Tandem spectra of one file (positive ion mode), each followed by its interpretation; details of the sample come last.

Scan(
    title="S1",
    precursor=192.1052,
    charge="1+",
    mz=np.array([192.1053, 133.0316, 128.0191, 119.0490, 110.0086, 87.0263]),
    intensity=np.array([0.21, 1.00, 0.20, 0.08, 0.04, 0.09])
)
The ion is C8H18NO2S+. Estimated probability 1.00. Eluted at 24 s.
Possible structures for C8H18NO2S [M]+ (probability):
30% [(1S)-1-carboxy-3-methylsulfanylpropyl]-trimethylazanium, CSCCC(C(=O)O)[N+](C)(C)C
70% other
Assigned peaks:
87.0263 C4H7S+
133.0316 C5H9O2S+ (C3H9N lost)
192.1053 precursor

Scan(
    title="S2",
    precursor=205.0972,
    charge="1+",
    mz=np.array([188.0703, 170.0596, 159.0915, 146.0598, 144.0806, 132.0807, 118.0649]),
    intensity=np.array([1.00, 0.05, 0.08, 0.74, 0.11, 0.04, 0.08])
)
Putatively Tryptophan (C11H12N2O2, [M+H]+): NC(Cc1c[nH]c2ccccc12)C(=O)O The isomer O=C(O)CNCc1c[nH]c2ccccc12 fits about as well. Compound class: Organoheterocyclic compounds > Indoles and derivatives. Eluted at 66 s.
Assigned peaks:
118.0649 C8H8N+ (C3H5NO2 lost)
132.0807 C9H10N+ (C2H3NO2 lost)
144.0806 C10H10N+ (CH3NO2 lost)
146.0598 C9H8NO+ (C2H5NO lost)
159.0915 C10H11N2+ (CH2O2 lost)
170.0596 C11H8NO+ (H2O + NH3 lost)
188.0703 C11H10NO2+ (NH3 lost)

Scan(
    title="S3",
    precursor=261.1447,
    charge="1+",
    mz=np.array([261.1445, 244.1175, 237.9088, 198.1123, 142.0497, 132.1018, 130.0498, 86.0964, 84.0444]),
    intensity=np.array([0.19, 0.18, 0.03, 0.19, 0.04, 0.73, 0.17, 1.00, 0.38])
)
Neutral formula C11H20N2O5 ([M+H]+); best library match gamma-Glutamylleucine, SMILES OC(=O)C(CC(C)C)NC(=O)CCC(N)C(=O)O. Stereochemistry is not determined. Compound class: Carboxylic acids and derivatives. Eluted at 73 s.
Assigned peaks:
84.0444 C4H6NO+
86.0964 C5H12N+
130.0498 C5H8NO3+
132.1018 C6H14NO2+
142.0497 C6H8NO3+
198.1123 C10H16NO3+ (CH5NO2 lost)
244.1175 C11H18NO5+ (NH3 lost)
261.1445 precursor

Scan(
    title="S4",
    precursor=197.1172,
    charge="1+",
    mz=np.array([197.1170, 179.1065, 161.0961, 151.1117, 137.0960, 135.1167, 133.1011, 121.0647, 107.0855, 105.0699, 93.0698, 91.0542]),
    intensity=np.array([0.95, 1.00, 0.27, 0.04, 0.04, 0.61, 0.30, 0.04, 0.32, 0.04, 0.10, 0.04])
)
Level 2: Loliolide | C11H16O3 | [M+H]+ | CC1(C)CC(O)CC2(C)OC(=O)C=C12. Eluted at 164 s.
Assigned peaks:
91.0542 C7H7+
93.0698 C7H9+
105.0699 C8H9+ (C3H8O3 lost)
107.0855 C8H11+ (C3H6O3 lost)
121.0647 C8H9O+ (C3H8O2 lost)
133.1011 C10H13+ (CH2O2 + H2O lost)
135.1167 C10H15+ (CH2O3 lost)
137.0960 C9H13O+ (C2H4O2 lost)
151.1117 C10H15O+ (CH2O2 lost)
161.0961 C11H13O+ (2 H2O lost)
179.1065 C11H15O2+ (H2O lost)
197.1170 precursor

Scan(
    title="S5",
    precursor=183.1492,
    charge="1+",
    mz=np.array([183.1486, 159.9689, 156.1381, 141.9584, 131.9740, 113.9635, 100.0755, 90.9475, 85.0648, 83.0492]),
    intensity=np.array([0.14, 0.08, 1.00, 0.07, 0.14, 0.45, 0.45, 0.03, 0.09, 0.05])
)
Likely formula C10H18N2O ([M+H]+, ion C10H19N2O+). Estimated probability 0.95. Eluted at 179 s.
Assigned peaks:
83.0492 C5H7O+
85.0648 C5H9O+ (C5H10N2 lost)
100.0755 C5H10NO+ (C5H9N lost)
156.1381 C9H18NO+ (HCN lost)
183.1486 precursor

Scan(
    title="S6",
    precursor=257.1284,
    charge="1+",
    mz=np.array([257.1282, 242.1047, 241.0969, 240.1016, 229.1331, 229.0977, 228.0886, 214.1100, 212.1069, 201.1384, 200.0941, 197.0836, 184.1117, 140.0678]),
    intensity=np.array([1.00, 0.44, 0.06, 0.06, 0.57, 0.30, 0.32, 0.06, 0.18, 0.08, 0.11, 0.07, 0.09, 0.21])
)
The ion is C15H17N2O2+. Estimated probability 1.00. Eluted at 214 s.
Assigned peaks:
184.1117 C13H14N+ (C2H3NO2 lost)
197.0836 C13H11NO+•
200.0941 C12H12N2O+•
201.1384 C13H17N2+ (C2O2 lost)
212.1069 C14H14NO+ (CH3NO lost)
214.1100 C13H14N2O+•
228.0886 C13H12N2O2+•
229.0977 C13H13N2O2+ (C2H4 lost)
229.1331 C14H17N2O+ (CO lost)
240.1016 C15H14NO2+ (NH3 lost)
241.0969 C14H13N2O2+ (CH4 lost)
242.1047 C14H14N2O2+•
257.1282 precursor

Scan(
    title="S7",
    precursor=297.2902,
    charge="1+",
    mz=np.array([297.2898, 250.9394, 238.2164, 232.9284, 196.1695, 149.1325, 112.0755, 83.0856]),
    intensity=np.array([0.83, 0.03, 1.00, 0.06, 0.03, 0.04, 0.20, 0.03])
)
The ion is C18H37N2O+. Estimated probability 0.99. Eluted at 215 s.
Assigned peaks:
112.0755 C6H10NO+
238.2164 C15H28NO+ (C3H9N lost)
297.2898 precursor

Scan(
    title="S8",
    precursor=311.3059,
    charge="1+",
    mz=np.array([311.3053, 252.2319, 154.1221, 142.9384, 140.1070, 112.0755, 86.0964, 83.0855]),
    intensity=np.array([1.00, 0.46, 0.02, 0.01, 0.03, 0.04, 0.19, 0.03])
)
The ion is C19H39N2O+. Estimated probability 1.00. Eluted at 220 s.
Assigned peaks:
83.0855 C6H11+
86.0964 C5H12N+
112.0755 C6H10NO+
140.1070 C8H14NO+
154.1221 C9H16NO+
252.2319 C16H30NO+ (C3H9N lost)
311.3053 precursor

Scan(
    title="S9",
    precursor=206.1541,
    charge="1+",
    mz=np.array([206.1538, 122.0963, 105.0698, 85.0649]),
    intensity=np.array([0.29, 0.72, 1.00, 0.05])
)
Likely formula C13H19NO ([M+H]+, ion C13H20NO+). Class: Fatty Acyls. Estimated probability 1.00. Eluted at 223 s.
Possible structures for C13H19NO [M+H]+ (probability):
19% N-(2-phenylethyl)pentanamide, CCCCC(=O)NCCc1ccccc1
19% 3-methyl-n-(2-phenylethyl)butanamide, CC(C)CC(=O)NCCc1ccccc1
3% 2-Methylbutyric acid 2-phenylethylamide, CCC(C)C(=O)NCCc1ccccc1
59% other
Assigned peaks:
85.0649 C5H9O+
105.0698 C8H9+
122.0963 C8H12N+ (C5H8O lost)
206.1538 precursor

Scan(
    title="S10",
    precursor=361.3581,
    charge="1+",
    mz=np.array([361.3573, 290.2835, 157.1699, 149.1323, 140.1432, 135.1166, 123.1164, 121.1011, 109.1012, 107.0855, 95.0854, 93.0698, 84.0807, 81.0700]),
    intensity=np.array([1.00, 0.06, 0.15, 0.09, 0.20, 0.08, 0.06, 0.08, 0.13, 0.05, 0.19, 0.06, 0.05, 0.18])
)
Likely formula C24H44N2 ([M+H]+, ion C24H45N2+). Estimated probability 0.96. Eluted at 229 s.
Possible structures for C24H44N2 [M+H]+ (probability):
21% CC(C)=CCCC(C)=CCCC(C)=CCN(CC=C(C)C)CCCCN (in silico)
79% other
Assigned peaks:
81.0700 C6H9+
84.0807 C5H10N+
93.0698 C7H9+
95.0854 C7H11+
107.0855 C8H11+
109.1012 C8H13+
121.1011 C9H13+
123.1164 C9H15+
135.1166 C10H15+
140.1432 C9H18N+
149.1323 C11H17+
157.1699 C9H21N2+
290.2835 C20H36N+ (C4H9N lost)
361.3573 precursor

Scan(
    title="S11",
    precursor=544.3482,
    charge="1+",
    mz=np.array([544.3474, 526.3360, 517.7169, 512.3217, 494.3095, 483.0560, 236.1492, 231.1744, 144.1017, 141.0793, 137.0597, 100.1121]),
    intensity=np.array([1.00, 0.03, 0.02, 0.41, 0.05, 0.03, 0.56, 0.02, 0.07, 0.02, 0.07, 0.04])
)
Best formula C28H49NO9 as [M+H]+; not identified further. Eluted at 230 s.
Assigned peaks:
100.1121 C6H14N+
137.0597 C8H9O2+
144.1017 C7H14NO2+
236.1492 C10H22NO5+
494.3095 C27H44NO7+ (CH6O2 lost)
512.3217 C27H46NO8+ (CH4O lost)
526.3360 C28H48NO8+ (H2O lost)
544.3474 precursor

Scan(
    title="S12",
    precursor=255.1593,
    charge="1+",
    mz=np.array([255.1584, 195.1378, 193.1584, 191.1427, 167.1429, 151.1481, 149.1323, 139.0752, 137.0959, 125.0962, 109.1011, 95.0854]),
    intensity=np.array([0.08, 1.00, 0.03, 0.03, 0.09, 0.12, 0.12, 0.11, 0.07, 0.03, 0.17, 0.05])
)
The ion is C14H23O4+. Estimated probability 0.99. Eluted at 236 s.
Assigned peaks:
95.0854 C7H11+
109.1011 C8H13+
137.0959 C9H13O+
139.0752 C8H11O2+
149.1323 C11H17+
151.1481 C11H19+
167.1429 C11H19O+ (C3H4O3 lost)
195.1378 C12H19O2+ (C2H4O2 lost)
255.1584 precursor

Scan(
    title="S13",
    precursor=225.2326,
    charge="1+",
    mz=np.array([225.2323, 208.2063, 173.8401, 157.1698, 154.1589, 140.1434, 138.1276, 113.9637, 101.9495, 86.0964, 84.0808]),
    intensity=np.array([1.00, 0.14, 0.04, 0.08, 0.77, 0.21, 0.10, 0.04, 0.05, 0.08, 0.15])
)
Likely formula C14H28N2 ([M+H]+, ion C14H29N2+). Estimated probability 0.96. Eluted at 247 s.
Assigned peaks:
84.0808 C5H10N+
86.0964 C5H12N+
138.1276 C9H16N+ (C5H13N lost)
140.1434 C9H18N+ (C5H11N lost)
154.1589 C10H20N+ (C4H9N lost)
157.1698 C9H21N2+ (C5H8 lost)
208.2063 C14H26N+ (NH3 lost)
225.2323 precursor

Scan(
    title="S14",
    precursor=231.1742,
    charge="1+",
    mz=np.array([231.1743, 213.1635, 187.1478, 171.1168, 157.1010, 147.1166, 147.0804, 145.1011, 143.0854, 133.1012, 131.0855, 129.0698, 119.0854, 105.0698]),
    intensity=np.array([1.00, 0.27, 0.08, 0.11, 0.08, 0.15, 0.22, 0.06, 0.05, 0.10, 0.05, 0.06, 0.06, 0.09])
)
The ion is C16H23O+. Estimated probability 1.00. Eluted at 252 s.
Assigned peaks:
105.0698 C8H9+
119.0854 C9H11+
129.0698 C10H9+
131.0855 C10H11+
133.1012 C10H13+ (C6H10O lost)
143.0854 C11H11+ (C5H12O lost)
145.1011 C11H13+ (C5H10O lost)
147.0804 C10H11O+ (C6H12 lost)
147.1166 C11H15+ (C5H8O lost)
157.1010 C12H13+ (C4H10O lost)
171.1168 C13H15+ (C3H8O lost)
187.1478 C14H19+ (C2H4O lost)
213.1635 C16H21+ (H2O lost)
231.1743 precursor

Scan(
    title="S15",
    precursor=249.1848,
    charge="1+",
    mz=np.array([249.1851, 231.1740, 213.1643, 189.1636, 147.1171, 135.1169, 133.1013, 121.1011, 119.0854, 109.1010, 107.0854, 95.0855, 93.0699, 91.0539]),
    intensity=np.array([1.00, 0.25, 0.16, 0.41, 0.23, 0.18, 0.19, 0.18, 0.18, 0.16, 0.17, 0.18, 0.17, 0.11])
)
The ion is C16H25O2+. Estimated probability 1.00. Eluted at 252 s.
Assigned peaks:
91.0539 C7H7+
93.0699 C7H9+
95.0855 C7H11+
107.0854 C8H11+
109.1010 C8H13+
119.0854 C9H11+
121.1011 C9H13+
133.1013 C10H13+
135.1169 C10H15+
147.1171 C11H15+
189.1636 C14H21+ (C2H4O2 lost)
213.1643 C16H21+ (2 H2O lost)
231.1740 C16H23O+ (H2O lost)
249.1851 precursor

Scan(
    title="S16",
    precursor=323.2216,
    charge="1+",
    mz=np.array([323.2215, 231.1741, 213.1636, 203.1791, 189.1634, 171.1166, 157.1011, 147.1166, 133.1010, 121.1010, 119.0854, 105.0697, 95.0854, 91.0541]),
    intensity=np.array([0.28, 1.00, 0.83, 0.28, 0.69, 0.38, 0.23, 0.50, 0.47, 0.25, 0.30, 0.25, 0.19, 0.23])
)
The ion is C19H31O4+. Estimated probability 1.00. Eluted at 254 s.
Assigned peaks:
91.0541 C7H7+
95.0854 C7H11+
105.0697 C8H9+
119.0854 C9H11+
121.1010 C9H13+
133.1010 C10H13+
147.1166 C11H15+
157.1011 C12H13+
171.1166 C13H15+
189.1634 C14H21+
203.1791 C15H23+
213.1636 C16H21+
231.1741 C16H23O+ (C3H8O3 lost)
323.2215 precursor

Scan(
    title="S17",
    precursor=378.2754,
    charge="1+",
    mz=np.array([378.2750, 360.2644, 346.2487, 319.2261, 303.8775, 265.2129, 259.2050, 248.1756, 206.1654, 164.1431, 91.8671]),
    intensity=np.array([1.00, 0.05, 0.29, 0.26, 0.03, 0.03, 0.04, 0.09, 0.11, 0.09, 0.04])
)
Likely formula C21H35N3O3 ([M+H]+, ion C21H36N3O3+). Estimated probability 0.96. Eluted at 259 s.
Assigned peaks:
164.1431 C11H18N+
206.1654 C12H20N3+
248.1756 C14H22N3O+
259.2050 C18H27O+
319.2261 C20H31O3+ (CH5N3 lost)
346.2487 C20H32N3O2+ (CH4O lost)
360.2644 C21H34N3O2+ (H2O lost)
378.2750 precursor

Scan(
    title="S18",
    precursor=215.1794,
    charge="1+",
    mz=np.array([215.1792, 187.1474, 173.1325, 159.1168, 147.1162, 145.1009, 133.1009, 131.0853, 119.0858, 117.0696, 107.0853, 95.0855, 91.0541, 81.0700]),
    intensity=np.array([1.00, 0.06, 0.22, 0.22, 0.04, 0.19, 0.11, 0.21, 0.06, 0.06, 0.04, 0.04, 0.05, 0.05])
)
The ion is C16H23+. Estimated probability 1.00. Eluted at 263 s.
Assigned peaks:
81.0700 C6H9+
91.0541 C7H7+
95.0855 C7H11+
107.0853 C8H11+
117.0696 C9H9+ (C7H14 lost)
119.0858 C9H11+ (C7H12 lost)
131.0853 C10H11+ (C6H12 lost)
133.1009 C10H13+ (C6H10 lost)
145.1009 C11H13+ (C5H10 lost)
147.1162 C11H15+ (C5H8 lost)
159.1168 C12H15+ (C4H8 lost)
173.1325 C13H17+ (C3H6 lost)
187.1474 C14H19+ (C2H4 lost)
215.1792 precursor

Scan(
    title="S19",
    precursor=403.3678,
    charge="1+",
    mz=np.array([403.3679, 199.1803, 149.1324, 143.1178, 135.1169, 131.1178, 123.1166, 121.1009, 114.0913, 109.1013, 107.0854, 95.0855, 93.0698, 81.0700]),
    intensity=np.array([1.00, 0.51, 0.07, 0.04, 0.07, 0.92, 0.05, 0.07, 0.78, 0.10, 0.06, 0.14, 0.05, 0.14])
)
Likely formula C26H46N2O ([M+H]+, ion C26H47N2O+). Class: Prenol lipids. Estimated probability 0.99. Eluted at 266 s.
Possible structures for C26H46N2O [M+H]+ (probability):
16% CC(=O)NCCCCN(CC=C(C)C)CC=C(C)CCC=C(C)CCC=C(C)C (in silico)
84% other
Assigned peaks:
81.0700 C6H9+
93.0698 C7H9+
95.0855 C7H11+
107.0854 C8H11+
109.1013 C8H13+
114.0913 C6H12NO+
121.1009 C9H13+
123.1166 C9H15+
131.1178 C6H15N2O+
135.1169 C10H15+
143.1178 C7H15N2O+
149.1324 C11H17+
199.1803 C11H23N2O+
403.3679 precursor

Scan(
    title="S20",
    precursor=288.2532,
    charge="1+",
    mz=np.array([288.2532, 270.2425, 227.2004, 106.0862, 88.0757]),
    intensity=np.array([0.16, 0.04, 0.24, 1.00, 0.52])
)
Lauryl diethanolamide, CCCCCCCCCCCC(=O)N(CCO)CCO or a close isomer (C16H33NO3, [M+H]+). Class: Fatty Acyls. Estimated probability 0.99. Eluted at 267 s.
Possible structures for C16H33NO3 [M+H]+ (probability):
16% Lauryl diethanolamide, CCCCCCCCCCCC(=O)N(CCO)CCO
84% other
Assigned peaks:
88.0757 C4H10NO+
106.0862 C4H12NO2+
227.2004 C14H27O2+ (C2H7NO lost)
270.2425 C16H32NO2+ (H2O lost)
288.2532 precursor

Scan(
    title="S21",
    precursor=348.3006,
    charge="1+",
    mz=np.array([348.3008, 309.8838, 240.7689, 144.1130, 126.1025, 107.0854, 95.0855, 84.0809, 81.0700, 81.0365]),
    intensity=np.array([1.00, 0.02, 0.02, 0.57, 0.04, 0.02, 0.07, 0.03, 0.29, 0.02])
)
Ion formula probably C21H38N3O+. Estimated probability 0.83. Eluted at 268 s.
Assigned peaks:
81.0700 C6H9+
84.0809 C5H10N+
95.0855 C7H11+
126.1025 C6H12N3+
144.1130 C6H14N3O+
348.3008 precursor

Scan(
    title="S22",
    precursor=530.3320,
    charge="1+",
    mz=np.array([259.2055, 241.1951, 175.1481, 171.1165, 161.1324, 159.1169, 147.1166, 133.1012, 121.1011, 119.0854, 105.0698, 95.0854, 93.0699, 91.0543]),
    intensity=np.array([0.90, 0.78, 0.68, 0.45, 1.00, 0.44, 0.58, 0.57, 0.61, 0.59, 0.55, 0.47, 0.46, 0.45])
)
Likely formula C27H44O9 ([M+NH4]+, ion C27H48NO9+). Estimated probability 0.97. Eluted at 271 s.
Assigned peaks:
91.0543 C7H7+
93.0699 C7H9+
95.0854 C7H11+
105.0698 C8H9+
119.0854 C9H11+
121.1011 C9H13+
133.1012 C10H13+
147.1166 C11H15+
159.1169 C12H15+
161.1324 C12H17+
171.1165 C13H15+
175.1481 C13H19+
241.1951 C18H25+
259.2055 C18H27O+

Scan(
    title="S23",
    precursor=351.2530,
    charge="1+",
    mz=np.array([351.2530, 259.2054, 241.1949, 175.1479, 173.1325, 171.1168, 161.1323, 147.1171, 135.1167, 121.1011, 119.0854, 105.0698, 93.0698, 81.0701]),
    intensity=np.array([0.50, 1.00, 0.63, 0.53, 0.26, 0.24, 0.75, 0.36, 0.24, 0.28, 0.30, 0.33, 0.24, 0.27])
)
The ion is C21H35O4+. Estimated probability 1.00. Eluted at 274 s.
Assigned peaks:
81.0701 C6H9+
93.0698 C7H9+
105.0698 C8H9+
119.0854 C9H11+
121.1011 C9H13+
135.1167 C10H15+
147.1171 C11H15+
161.1323 C12H17+
171.1168 C13H15+
173.1325 C13H17+
175.1479 C13H19+
241.1949 C18H25+
259.2054 C18H27O+ (C3H8O3 lost)
351.2530 precursor

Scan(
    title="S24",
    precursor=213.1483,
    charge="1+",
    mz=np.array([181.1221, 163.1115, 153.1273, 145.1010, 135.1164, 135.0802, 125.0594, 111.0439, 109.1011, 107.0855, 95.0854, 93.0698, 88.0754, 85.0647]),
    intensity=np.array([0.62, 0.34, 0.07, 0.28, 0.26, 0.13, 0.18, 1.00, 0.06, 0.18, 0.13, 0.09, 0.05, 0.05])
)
The ion is C12H21O3+. Estimated probability 1.00. Eluted at 276 s.
Assigned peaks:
85.0647 C5H9O+
93.0698 C7H9+
95.0854 C7H11+
107.0855 C8H11+
109.1011 C8H13+
111.0439 C6H7O2+
125.0594 C7H9O2+ (C5H12O lost)
135.0802 C9H11O+ (C3H10O2 lost)
135.1164 C10H15+ (C2H6O3 lost)
145.1010 C11H13+ (CH8O3 lost)
153.1273 C10H17O+ (C2H4O2 lost)
163.1115 C11H15O+ (CH6O2 lost)
181.1221 C11H17O2+ (CH4O lost)

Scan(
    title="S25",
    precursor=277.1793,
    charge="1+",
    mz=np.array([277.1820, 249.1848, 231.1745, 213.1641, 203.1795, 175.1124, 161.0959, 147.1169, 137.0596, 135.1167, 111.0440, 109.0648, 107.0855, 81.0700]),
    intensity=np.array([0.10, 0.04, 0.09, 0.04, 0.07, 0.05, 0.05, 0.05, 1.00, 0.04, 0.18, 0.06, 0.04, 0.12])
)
The ion is C17H25O3+. Estimated probability 1.00. Eluted at 278 s.
Assigned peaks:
81.0700 C6H9+
107.0855 C8H11+
109.0648 C7H9O+
111.0440 C6H7O2+
137.0596 C8H9O2+
147.1169 C11H15+
161.0959 C11H13O+
175.1124 C12H15O+
203.1795 C15H23+ (C2H2O3 lost)
213.1641 C16H21+ (CH2O2 + H2O lost)
231.1745 C16H23O+ (CH2O2 lost)
249.1848 C16H25O2+ (CO lost)
277.1820 precursor

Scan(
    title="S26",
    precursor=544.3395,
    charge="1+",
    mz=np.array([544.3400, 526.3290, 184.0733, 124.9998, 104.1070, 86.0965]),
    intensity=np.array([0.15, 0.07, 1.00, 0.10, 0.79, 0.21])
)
[M+H]+ of LPC 20:4, C28H50NO7P (rule-based lipid annotation). Double-bond position and branching are not determined. Eluted at 283 s.
Assigned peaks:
86.0965 C5H12N+
104.1070 C5H14NO+
124.9998 C2H6O4P+
184.0733 C5H15NO4P+
526.3290 C28H49NO6P+ (H2O lost)
544.3400 precursor

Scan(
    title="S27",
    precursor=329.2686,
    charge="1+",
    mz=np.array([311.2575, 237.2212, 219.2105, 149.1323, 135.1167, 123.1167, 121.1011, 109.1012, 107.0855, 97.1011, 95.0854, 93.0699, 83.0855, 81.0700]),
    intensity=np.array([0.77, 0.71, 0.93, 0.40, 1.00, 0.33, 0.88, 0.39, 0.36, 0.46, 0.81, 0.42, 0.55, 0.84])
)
The ion is C19H37O4+. Class: Glycerolipids. Estimated probability 1.00. Eluted at 288 s.
Assigned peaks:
81.0700 C6H9+
83.0855 C6H11+
93.0699 C7H9+
95.0854 C7H11+
97.1011 C7H13+
107.0855 C8H11+
109.1012 C8H13+
121.1011 C9H13+
123.1167 C9H15+
135.1167 C10H15+
149.1323 C11H17+
219.2105 C16H27+
237.2212 C16H29O+ (C3H8O3 lost)
311.2575 C19H35O3+ (H2O lost)

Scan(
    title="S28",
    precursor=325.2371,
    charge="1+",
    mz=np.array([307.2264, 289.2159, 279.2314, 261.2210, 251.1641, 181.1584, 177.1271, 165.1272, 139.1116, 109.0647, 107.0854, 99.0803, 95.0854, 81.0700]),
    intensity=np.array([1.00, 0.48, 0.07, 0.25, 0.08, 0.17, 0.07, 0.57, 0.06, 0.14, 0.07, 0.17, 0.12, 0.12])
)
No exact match. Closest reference: FA 18:2;O ([M+H]+ 297.2424), shifted by +27.9949 (+CO). 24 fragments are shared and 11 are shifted. Ion C19H33O4+, neutral C19H32O4. The scaffold is a hypothesis. Eluted at 292 s.
Assigned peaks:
81.0700 C6H9+
95.0854 C7H11+
99.0803 C6H11O+
107.0854 C8H11+
109.0647 C7H9O+
139.1116 C9H15O+
165.1272 C11H17O+
177.1271 C12H17O+
181.1584 C12H21O+
251.1641 C15H23O3+ (C4H10O lost)
261.2210 C18H29O+ (CH2O2 + H2O lost)
279.2314 C18H31O2+ (CH2O2 lost)
289.2159 C19H29O2+ (2 H2O lost)
307.2264 C19H31O3+ (H2O lost)

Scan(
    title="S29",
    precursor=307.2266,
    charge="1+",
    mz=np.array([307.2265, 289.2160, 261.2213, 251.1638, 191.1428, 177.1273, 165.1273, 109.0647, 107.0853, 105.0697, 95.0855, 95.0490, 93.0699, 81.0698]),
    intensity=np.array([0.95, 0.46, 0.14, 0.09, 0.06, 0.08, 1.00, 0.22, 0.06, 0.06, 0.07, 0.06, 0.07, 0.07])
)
The ion is C19H31O3+. Estimated probability 1.00. Eluted at 292 s.
Assigned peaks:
81.0698 C6H9+
93.0699 C7H9+
95.0490 C6H7O+
95.0855 C7H11+
105.0697 C8H9+
107.0853 C8H11+
109.0647 C7H9O+
165.1273 C11H17O+
177.1273 C12H17O+
191.1428 C13H19O+
251.1638 C15H23O3+ (C4H8 lost)
261.2213 C18H29O+ (CH2O2 lost)
289.2160 C19H29O2+ (H2O lost)
307.2265 precursor

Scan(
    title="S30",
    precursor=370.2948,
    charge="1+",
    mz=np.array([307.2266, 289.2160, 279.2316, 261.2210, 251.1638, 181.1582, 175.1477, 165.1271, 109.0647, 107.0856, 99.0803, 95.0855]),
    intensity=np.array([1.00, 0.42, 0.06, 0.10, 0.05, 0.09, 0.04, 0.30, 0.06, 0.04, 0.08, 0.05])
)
The ion is C21H40NO4+. Estimated probability 0.99. Eluted at 293 s.
Assigned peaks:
95.0855 C7H11+
99.0803 C6H11O+
107.0856 C8H11+
109.0647 C7H9O+
165.1271 C11H17O+
175.1477 C13H19+
181.1582 C12H21O+
261.2210 C18H29O+
279.2316 C18H31O2+ (C3H9NO2 lost)
289.2160 C19H29O2+ (C2H11NO2 lost)
307.2266 C19H31O3+ (C2H9NO lost)

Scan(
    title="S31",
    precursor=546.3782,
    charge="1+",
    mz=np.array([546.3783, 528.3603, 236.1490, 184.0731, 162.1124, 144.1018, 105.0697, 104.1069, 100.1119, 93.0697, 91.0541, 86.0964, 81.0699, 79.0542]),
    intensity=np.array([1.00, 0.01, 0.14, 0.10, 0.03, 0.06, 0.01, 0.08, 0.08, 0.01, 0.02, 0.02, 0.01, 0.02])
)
Fragments are those of a lyso-DGTS or lyso-DGTA betaine lipid. Mass fits LDGTS 22:6, C32H51NO6, as [M+H]+. The chain is known only by its carbons and double bonds. Eluted at 293 s.
Assigned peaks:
79.0542 C6H7+
81.0699 C6H9+
91.0541 C7H7+
93.0697 C7H9+
100.1119 C6H14N+
105.0697 C8H9+
144.1018 C7H14NO2+
162.1124 C7H16NO3+
236.1490 C10H22NO5+
546.3783 precursor

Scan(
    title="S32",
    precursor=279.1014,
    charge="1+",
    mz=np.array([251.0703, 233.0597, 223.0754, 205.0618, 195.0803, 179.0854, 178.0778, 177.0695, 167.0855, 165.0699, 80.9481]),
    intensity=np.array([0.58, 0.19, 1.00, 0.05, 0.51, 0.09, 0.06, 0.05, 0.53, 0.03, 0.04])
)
The ion is C18H15O3+. Estimated probability 1.00. Eluted at 299 s.
Assigned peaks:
167.0855 C13H11+
177.0695 C14H9+
179.0854 C14H11+
195.0803 C14H11O+ (C4H4O2 lost)
223.0754 C15H11O2+ (C3H4O lost)
233.0597 C16H9O2+ (C2H6O lost)
251.0703 C16H11O3+ (C2H4 lost)

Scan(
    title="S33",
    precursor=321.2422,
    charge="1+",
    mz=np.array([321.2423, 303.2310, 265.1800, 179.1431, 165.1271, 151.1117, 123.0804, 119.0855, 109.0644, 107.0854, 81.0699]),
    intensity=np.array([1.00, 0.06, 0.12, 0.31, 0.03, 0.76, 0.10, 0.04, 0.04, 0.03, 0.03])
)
The ion is C20H33O3+. Estimated probability 1.00. Eluted at 304 s.
Assigned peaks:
109.0644 C7H9O+
119.0855 C9H11+
123.0804 C8H11O+
151.1117 C10H15O+
179.1431 C12H19O+
265.1800 C16H25O3+ (C4H8 lost)
303.2310 C20H31O2+ (H2O lost)
321.2423 precursor

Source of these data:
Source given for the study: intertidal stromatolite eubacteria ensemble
Instrument: Q Exactive
Preparation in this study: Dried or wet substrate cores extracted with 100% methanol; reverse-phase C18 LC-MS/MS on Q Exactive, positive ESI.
Setting: Middle of pool
Material: stromatolite substrate core
Time: day 2
Method: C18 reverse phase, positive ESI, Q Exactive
Extract: methanol (100%)
Core depth: top
Dataset: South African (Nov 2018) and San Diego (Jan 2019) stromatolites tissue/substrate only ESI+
